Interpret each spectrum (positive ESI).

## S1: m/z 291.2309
133.103:173 131.080:126 121.097:85 119.086:91[C9H11+ (loss of C10H20O2)] 117.068:126[C9H9+ (loss of C10H22O2)] 107.084:345[C8H11+ (loss of C11H20O2)] 105.070:453[C8H9+ (loss of C11H22O2)] 95.085:281[C7H11+ (loss of C12H20O2)] 93.069:783[C7H9+ (loss of C12H22O2)] 91.055:716[C7H7+] 81.070:604[C6H9+] 79.055:999[C6H7+] 77.039:398[C6H5+] 71.085:86[C5H11+] 69.069:264[C5H9+] 67.054:658[C5H7+] 57.069:95[C4H9+] 55.055:592[C4H7+]
Result: The ion is C19H31O2+. Estimated probability 1.00. RT 2698 s.

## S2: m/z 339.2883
123.115:64[C9H15+] 123.079:60[C8H11O+] 109.100:89[C8H13+] 109.065:47[C7H9O+] 107.085:125[C8H11+] 105.069:99[C8H9+] 95.085:251[C7H11+] 93.070:153[C7H9+] 91.052:54[C7H7+] 85.064:110[C5H9O+] 83.085:54[C6H11+] 81.070:270[C6H9+] 79.054:88[C6H7+] 71.048:45[C4H7O+] 69.071:163[C5H9+] 67.054:156[C5H7+] 57.071:999[C4H9+] 55.055:250[C4H7+]
Result: Best ion formula, uncertain: C21H39O3+. Estimated probability 0.88. RT 2700 s.

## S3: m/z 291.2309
173.131:312[C13H17+ (loss of C6H14O2)] 159.116:450[C12H15+ (loss of C7H16O2)] 149.132:638[C11H17+ (loss of C8H14O2)] 135.115:999[C10H15+ (loss of C9H16O2)] 133.099:621 131.086:232 121.100:670 109.099:252 107.085:710[C8H11+ (loss of C11H20O2)] 105.070:397[C8H9+ (loss of C11H22O2)] 95.085:531[C7H11+ (loss of C12H20O2)] 93.070:995[C7H9+ (loss of C12H22O2)] 91.054:260[C7H7+] 81.071:473[C6H9+] 79.054:656[C6H7+] 69.069:232[C5H9+] 67.056:479 55.056:309
Result: The ion is C19H31O2+. Class: Fatty Acyls. Estimated probability 1.00. RT 2700 s.

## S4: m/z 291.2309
133.100:174 131.081:87 121.102:81 119.086:60[C9H11+ (loss of C10H20O2)] 117.067:164 107.084:266[C8H11+ (loss of C11H20O2)] 105.070:449[C8H9+ (loss of C11H22O2)] 95.086:162[C7H11+ (loss of C12H20O2)] 94.072:56 93.070:721[C7H9+ (loss of C12H22O2)] 91.055:630[C7H7+] 81.070:353[C6H9+] 79.054:999[C6H7+] 77.039:381[C6H5+] 69.071:147 67.054:698[C5H7+] 57.069:60[C4H9+] 55.055:548[C4H7+]
Result: The ion is C19H31O2+. Class: Fatty Acyls. Estimated probability 1.00. RT 2701 s.

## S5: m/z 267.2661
123.114:29 109.100:100[C8H13+ (loss of C10H22O)] 95.086:404[C7H11+ (loss of C11H24O)] 93.070:65[C7H9+ (loss of C11H26O)] 83.086:108[C6H11+ (loss of C12H24O)] 82.073:39 81.070:689[C6H9+ (loss of C12H26O)] 79.054:138[C6H7+ (loss of C12H28O)] 71.085:56[C5H11+ (loss of C13H24O)] 71.050:113[C4H7O+ (loss of C14H28)] 70.074:35 69.070:397[C5H9+ (loss of C13H26O)] 68.059:35 67.055:674[C5H7+] 59.048:39 57.070:420[C4H9+] 55.055:999[C4H7+] 53.039:29
Result: Ion C18H35O+, likely [M+H]+ of C18H34O; structure open. Estimated probability 0.95. RT 2705 s.

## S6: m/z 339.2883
322.280:170 321.278:738[C21H37O2+ (loss of H2O)] 203.178:228 151.111:145[C10H15O+ (loss of C11H24O2)] 137.131:120[C10H17+] 123.115:222[C9H15+] 123.079:102[C8H11O+] 121.100:119 109.100:159[C8H13+] 107.085:165[C8H11+] 97.101:100[C7H13+] 95.086:397[C7H11+] 93.070:115[C7H9+] 85.065:834[C5H9O+] 83.085:159[C6H11+] 81.070:286[C6H9+] 69.071:99[C5H9+] 57.071:999[C4H9+]
Result: Ion C21H39O3+, likely [M+H]+ of C21H38O3; structure open. Estimated probability 0.91. RT 2706 s.

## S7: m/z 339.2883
203.178:61 151.114:62 123.114:92 123.081:83[C8H11O+] 121.101:93 111.079:61[C7H11O+] 109.099:130[C8H13+] 107.085:137[C8H11+] 105.068:70[C8H9+] 95.086:258[C7H11+] 93.070:74[C7H9+] 85.065:259[C5H9O+] 83.086:75[C6H11+] 81.070:235[C6H9+] 69.070:117[C5H9+] 67.055:71[C5H7+] 57.071:999[C4H9+] 55.055:115[C4H7+]
Result: Best ion formula, uncertain: C21H39O3+. Estimated probability 0.88. RT 2706 s.

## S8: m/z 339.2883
123.113:64 123.079:86[C8H11O+] 119.086:51[C9H11+] 109.099:116 109.065:69[C7H9O+] 107.085:82[C8H11+] 105.069:104[C8H9+] 95.084:291[C7H11+] 93.070:188[C7H9+] 91.054:90[C7H7+] 85.065:116[C5H9O+] 83.084:53[C6H11+] 81.070:352[C6H9+] 79.055:88[C6H7+] 69.070:171[C5H9+] 67.055:174[C5H7+] 57.070:999[C4H9+] 55.054:185[C4H7+]
Result: Best ion formula, uncertain: C21H39O3+. Estimated probability 0.88. RT 2706 s.

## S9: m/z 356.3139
322.277:204 321.277:999[C21H37O2+ (loss of H2O + NH3)] 303.265:87[C21H35O+ (loss of 2 H2O + NH3)] 275.273:79[C20H35+ (loss of CH7NO3)] 203.178:203 149.130:130[C11H17+] 147.118:80[C11H15+] 137.131:181[C10H17+] 123.115:252[C9H15+] 121.099:86 109.101:148[C8H13+] 97.101:84[C7H13+] 95.085:229[C7H11+] 85.064:616[C5H9O+] 83.086:111[C6H11+] 81.069:206[C6H9+] 69.071:91 57.070:685[C4H9+]
Result: Ion C21H42NO3+, likely [M+NH4]+ of C21H38O3; structure open. Estimated probability 0.87. RT 2708 s.

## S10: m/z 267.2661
109.101:144[C8H13+ (loss of C10H22O)] 97.102:29 96.089:37 95.086:451[C7H11+ (loss of C11H24O)] 93.069:56[C7H9+ (loss of C11H26O)] 83.085:117[C6H11+ (loss of C12H24O)] 82.074:39 81.070:732[C6H9+ (loss of C12H26O)] 79.054:145[C6H7+ (loss of C12H28O)] 71.086:53[C5H11+ (loss of C13H24O)] 71.050:118[C4H7O+ (loss of C14H28)] 69.070:394[C5H9+ (loss of C13H26O)] 68.059:34 67.055:682[C5H7+] 57.071:389[C4H9+] 56.059:38 55.055:999[C4H7+] 53.040:36
Result: The ion is C18H35O+. Class: Fatty Acyls. Estimated probability 1.00. RT 2711 s.

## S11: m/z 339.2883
322.283:160 321.276:858[C21H37O2+ (loss of H2O)] 203.179:151 151.112:241[C10H15O+ (loss of C11H24O2)] 149.132:215[C11H17+ (loss of C10H22O3)] 137.098:162 135.112:191 123.116:208[C9H15+] 109.099:377 107.084:193[C8H11+] 95.084:391[C7H11+] 93.069:158[C7H9+] 85.065:849[C5H9O+] 83.084:183[C6H11+] 81.070:319[C6H9+] 69.070:188[C5H9+] 57.071:999[C4H9+] 55.055:155[C4H7+]
Result: The ion is C21H39O3+. Estimated probability 1.00. RT 2712 s.

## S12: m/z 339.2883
147.116:114[C11H15+ (loss of C10H24O3)] 135.119:122 123.112:143 119.086:118[C9H11+] 111.080:113[C7H11O+] 109.101:259[C8H13+] 107.083:145[C8H11+] 105.070:112[C8H9+] 97.101:105[C7H13+] 95.086:303[C7H11+] 93.069:210[C7H9+] 85.066:361[C5H9O+] 83.087:137 81.070:330[C6H9+] 69.069:294[C5H9+] 67.054:197[C5H7+] 57.071:999[C4H9+] 55.054:361[C4H7+]
Result: Best ion formula, uncertain: C21H39O3+. Estimated probability 0.88. RT 2713 s.

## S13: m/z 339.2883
123.078:128[C8H11O+] 121.099:127 119.084:84[C9H11+] 109.100:95[C8H13+] 107.085:160[C8H11+] 105.070:131[C8H9+] 95.085:434[C7H11+] 93.070:292[C7H9+] 91.052:203 85.064:141[C5H9O+] 83.085:88[C6H11+] 81.071:591[C6H9+] 79.054:158[C6H7+] 69.070:136[C5H9+] 67.055:325[C5H7+] 57.070:999[C4H9+] 55.055:447[C4H7+] 55.021:91
Result: Best ion formula, uncertain: C21H39O3+. Estimated probability 0.88. RT 2713 s.

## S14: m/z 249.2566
231.135:75 185.133:45 163.072:71 157.097:49 137.128:53 123.116:327[C9H15+ (loss of C9H18)] 110.104:75 109.100:433[C8H13+ (loss of C10H20)] 97.103:105 96.090:46 95.085:999[C7H11+ (loss of C11H22)] 83.085:199[C6H11+ (loss of C12H22)] 81.070:653[C6H9+ (loss of C12H24)] 69.070:294[C5H9+ (loss of C13H24)] 68.059:54 67.055:357[C5H7+ (loss of C13H26)] 57.070:176[C4H9+ (loss of C14H24)] 55.055:124[C4H7+ (loss of C14H26)]
Result: The ion is C18H33+. Estimated probability 1.00. RT 2713 s.

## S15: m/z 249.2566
109.110:83 107.088:50 105.069:178 96.085:65 95.085:606[C7H11+ (loss of C11H22)] 93.070:84[C7H9+ (loss of C11H24)] 91.055:269 83.087:75[C6H11+ (loss of C12H22)] 81.070:999[C6H9+ (loss of C12H24)] 79.055:316[C6H7+ (loss of C12H26)] 77.040:101 71.080:59 69.072:174 68.059:81 67.055:959[C5H7+ (loss of C13H26)] 57.069:112[C4H9+ (loss of C14H24)] 55.055:659[C4H7+ (loss of C14H26)] 53.041:84
Result: The ion is C18H33+. Estimated probability 0.99. RT 2714 s.

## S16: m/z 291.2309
149.129:361 135.117:498[C10H15+ (loss of C9H16O2)] 133.099:310 121.100:577 111.080:229[C7H11O+ (loss of C12H20O)] 109.100:362[C8H13+ (loss of C11H18O2)] 107.083:795 105.070:241[C8H9+ (loss of C11H22O2)] 95.086:436[C7H11+ (loss of C12H20O2)] 95.050:228[C6H7O+ (loss of C13H24O)] 93.070:999[C7H9+ (loss of C12H22O2)] 91.056:295 83.087:256[C6H11+] 81.069:780[C6H9+] 79.053:822[C6H7+] 69.069:417[C5H9+] 67.054:391[C5H7+] 57.071:228[C4H9+]
Result: The ion is C19H31O2+. Estimated probability 1.00. RT 2714 s.

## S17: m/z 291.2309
135.115:204[C10H15+ (loss of C9H16O2)] 133.098:197 121.101:181 119.083:173 109.100:169[C8H13+ (loss of C11H18O2)] 107.083:398 105.071:272 95.084:386[C7H11+ (loss of C12H20O2)] 93.069:999[C7H9+ (loss of C12H22O2)] 91.053:410[C7H7+] 83.083:137 81.070:457[C6H9+] 79.053:857[C6H7+] 77.040:198[C6H5+] 69.070:429[C5H9+] 67.055:524[C5H7+] 55.054:395[C4H7+] 55.019:149[C3H3O+]
Result: The ion is C19H31O2+. Class: Fatty Acyls. Estimated probability 1.00. RT 2715 s.

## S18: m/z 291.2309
133.100:109 129.069:97 121.100:121 109.102:123[C8H13+ (loss of C11H18O2)] 107.083:205 105.069:392[C8H9+ (loss of C11H22O2)] 95.087:196 93.070:758[C7H9+ (loss of C12H22O2)] 92.055:91 91.055:920[C7H7+] 81.070:596[C6H9+] 80.056:117 79.054:999[C6H7+] 78.043:110 77.039:534[C6H5+] 69.069:254[C5H9+] 67.054:641[C5H7+] 55.055:708[C4H7+]
Result: Ion C19H31O2+, likely [M+H]+ of C19H30O2; structure open. Estimated probability 0.85. RT 2715 s.

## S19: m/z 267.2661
109.101:130[C8H13+ (loss of C10H22O)] 97.101:34 96.088:38 95.085:495[C7H11+ (loss of C11H24O)] 93.070:60[C7H9+ (loss of C11H26O)] 83.085:135[C6H11+ (loss of C12H24O)] 82.073:38 81.070:715[C6H9+ (loss of C12H26O)] 79.054:175[C6H7+ (loss of C12H28O)] 71.084:61[C5H11+ (loss of C13H24O)] 71.049:121[C4H7O+ (loss of C14H28)] 69.070:461[C5H9+ (loss of C13H26O)] 68.056:35 67.055:702[C5H7+] 57.071:367[C4H9+] 56.059:42 55.055:999[C4H7+] 53.040:38
Result: The ion is C18H35O+. Class: Fatty Acyls. Estimated probability 1.00. RT 2717 s.

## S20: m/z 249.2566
231.137:143 185.134:130 175.077:136 163.070:115 143.079:118 123.115:456[C9H15+ (loss of C9H18)] 121.098:138 109.102:508[C8H13+ (loss of C10H20)] 107.084:147[C8H11+ (loss of C10H22)] 97.102:149[C7H13+ (loss of C11H20)] 95.085:999[C7H11+ (loss of C11H22)] 83.086:127[C6H11+ (loss of C12H22)] 81.070:964[C6H9+ (loss of C12H24)] 71.086:137[C5H11+ (loss of C13H22)] 69.070:490[C5H9+ (loss of C13H24)] 67.054:205[C5H7+ (loss of C13H26)] 57.069:206[C4H9+ (loss of C14H24)] 55.054:309[C4H7+ (loss of C14H26)]
Result: The ion is C18H33+. Estimated probability 1.00. RT 2718 s.

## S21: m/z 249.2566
185.132:138 143.082:144 132.089:115 131.085:252 119.085:189 109.102:315[C8H13+ (loss of C10H20)] 107.083:175 105.068:276 95.085:899[C7H11+ (loss of C11H22)] 93.073:134 91.055:184 83.084:283[C6H11+ (loss of C12H22)] 81.070:999[C6H9+ (loss of C12H24)] 79.052:203 69.071:230[C5H9+ (loss of C13H24)] 67.053:722[C5H7+ (loss of C13H26)] 57.069:143[C4H9+ (loss of C14H24)] 55.055:521[C4H7+ (loss of C14H26)]
Result: The ion is C18H33+. Estimated probability 0.99. RT 2719 s.

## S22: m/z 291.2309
149.130:284 135.115:609[C10H15+ (loss of C9H16O2)] 133.102:311 123.115:195 121.101:473 119.085:168[C9H11+ (loss of C10H20O2)] 109.102:213 107.084:652[C8H11+ (loss of C11H20O2)] 105.068:191[C8H9+ (loss of C11H22O2)] 95.085:579[C7H11+ (loss of C12H20O2)] 93.069:999[C7H9+ (loss of C12H22O2)] 91.053:233[C7H7+] 81.070:553[C6H9+] 79.055:787[C6H7+] 69.068:380[C5H9+] 67.054:420[C5H7+] 57.071:189[C4H9+] 55.055:262[C4H7+]
Result: The ion is C19H31O2+. Class: Fatty Acyls. Estimated probability 1.00. RT 2720 s.

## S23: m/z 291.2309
135.114:84 131.084:104 121.100:243 119.086:164[C9H11+ (loss of C10H20O2)] 117.071:101[C9H9+ (loss of C10H22O2)] 109.102:75 107.085:495[C8H11+ (loss of C11H20O2)] 105.069:243[C8H9+ (loss of C11H22O2)] 95.085:359[C7H11+ (loss of C12H20O2)] 93.069:774[C7H9+ (loss of C12H22O2)] 91.055:432[C7H7+] 81.071:425 79.055:999[C6H7+] 77.041:144 69.070:282[C5H9+] 67.054:552[C5H7+] 57.070:83[C4H9+] 55.055:294[C4H7+]
Result: The ion is C19H31O2+. Estimated probability 1.00. RT 2721 s.

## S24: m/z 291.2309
129.066:61 121.101:90 119.083:165 117.069:104[C9H9+ (loss of C10H22O2)] 107.084:207[C8H11+ (loss of C11H20O2)] 105.069:309[C8H9+ (loss of C11H22O2)] 103.055:57[C8H7+ (loss of C11H24O2)] 95.084:205[C7H11+ (loss of C12H20O2)] 95.052:75 93.069:648[C7H9+ (loss of C12H22O2)] 91.054:931[C7H7+] 83.084:57[C6H11+] 81.070:496[C6H9+] 79.055:999[C6H7+] 77.038:493[C6H5+] 69.070:188[C5H9+] 67.054:574[C5H7+] 55.055:474[C4H7+]
Result: The ion is C19H31O2+. Class: Fatty Acyls. Estimated probability 1.00. RT 2721 s.

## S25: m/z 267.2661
123.117:93[C9H15+ (loss of C9H20O)] 109.102:392[C8H13+ (loss of C10H22O)] 105.072:33 97.102:157[C7H13+ (loss of C11H22O)] 96.087:55 95.086:999[C7H11+ (loss of C11H24O)] 93.069:73[C7H9+ (loss of C11H26O)] 85.102:44[C6H13+ (loss of C12H22O)] 83.086:290[C6H11+ (loss of C12H24O)] 82.074:70 81.070:851[C6H9+ (loss of C12H26O)] 79.054:56[C6H7+ (loss of C12H28O)] 71.086:186[C5H11+ (loss of C13H24O)] 71.050:120[C4H7O+ (loss of C14H28)] 69.070:723[C5H9+ (loss of C13H26O)] 67.054:676[C5H7+] 57.070:503[C4H9+] 55.055:759[C4H7+]
Result: The ion is C18H35O+. Class: Fatty Acyls. Estimated probability 1.00. RT 2722 s.

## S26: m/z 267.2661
123.117:45[C9H15+ (loss of C9H20O)] 109.101:146[C8H13+ (loss of C10H22O)] 96.089:65 95.085:543[C7H11+ (loss of C11H24O)] 93.070:66[C7H9+ (loss of C11H26O)] 91.055:80 83.086:94[C6H11+ (loss of C12H24O)] 82.076:55 81.070:799[C6H9+ (loss of C12H26O)] 79.055:199[C6H7+ (loss of C12H28O)] 71.083:77 71.049:149[C4H7O+ (loss of C14H28)] 69.070:474[C5H9+ (loss of C13H26O)] 67.055:798[C5H7+] 59.048:56[C3H7O+] 57.070:476[C4H9+] 55.055:999[C4H7+] 53.040:47[C4H5+]
Result: The ion is C18H35O+. Estimated probability 1.00. RT 2723 s.

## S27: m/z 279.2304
149.023:794 135.114:94 123.115:123[C9H15+ (loss of C9H16O2)] 121.097:108 109.101:333[C8H13+ (loss of C10H18O2)] 107.088:226 97.098:87 97.063:122[C6H9O+ (loss of C12H22O)] 96.087:99 95.085:972[C7H11+ (loss of C11H20O2)] 93.071:210[C7H9+ (loss of C11H22O2)] 83.085:176[C6H11+ (loss of C12H20O2)] 82.073:113 81.070:877[C6H9+ (loss of C12H22O2)] 79.056:100 69.071:252 67.054:999[C5H7+] 57.070:242[C4H9+]
Result: The ion is C18H31O2+. Class: Fatty Acyls. Estimated probability 1.00. RT 2725 s.

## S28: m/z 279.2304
150.025:81 149.022:487 147.115:73[C11H15+ (loss of C7H16O2)] 131.085:66 121.101:140 121.029:77 109.099:200 107.088:83 105.072:138 95.085:777[C7H11+ (loss of C11H20O2)] 93.070:188[C7H9+ (loss of C11H22O2)] 83.083:77 81.069:999[C6H9+ (loss of C12H22O2)] 79.055:146[C6H7+] 69.069:78[C5H9+] 67.055:973[C5H7+] 57.070:102[C4H9+] 55.056:148
Result: The ion is C18H31O2+. Class: Fatty Acyls. Estimated probability 1.00. RT 2725 s.

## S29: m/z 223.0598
179.032:132[C9H7O4+ (loss of C2H4O)] 165.010:130 162.026:201 134.035:272 133.027:425[C8H5O2+ (loss of C3H6O3)] 132.019:80 107.084:95 107.046:173 106.038:346 105.033:476[C7H5O+ (loss of C4H6O4)] 91.053:145 81.034:76[C5H5O+ (loss of C6H6O4)] 79.053:136[C6H7+ (loss of C5H4O5)] 78.046:999 77.038:434[C6H5+ (loss of C5H6O5)] 76.030:140 55.057:75 52.030:142
Result: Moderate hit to Isofraxidin, COc1cc2ccc(=O)oc2c(OC)c1O; C11H10O5 as [M+H]+. The formula is firmer than the structure. Could also be Fraxidin (COc1cc2ccc(=O)oc2c(O)c1OC). (Phenylpropanoids and polyketides > Coumarins and derivatives). RT 2727 s.

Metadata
Organism: Sarcandra hainanensis
MS platform: 6520B Q-TOF LC/MS
Material: plant extract
Title: UPLC-MS/MS data of Sarcandra hainanensis extract
MassIVE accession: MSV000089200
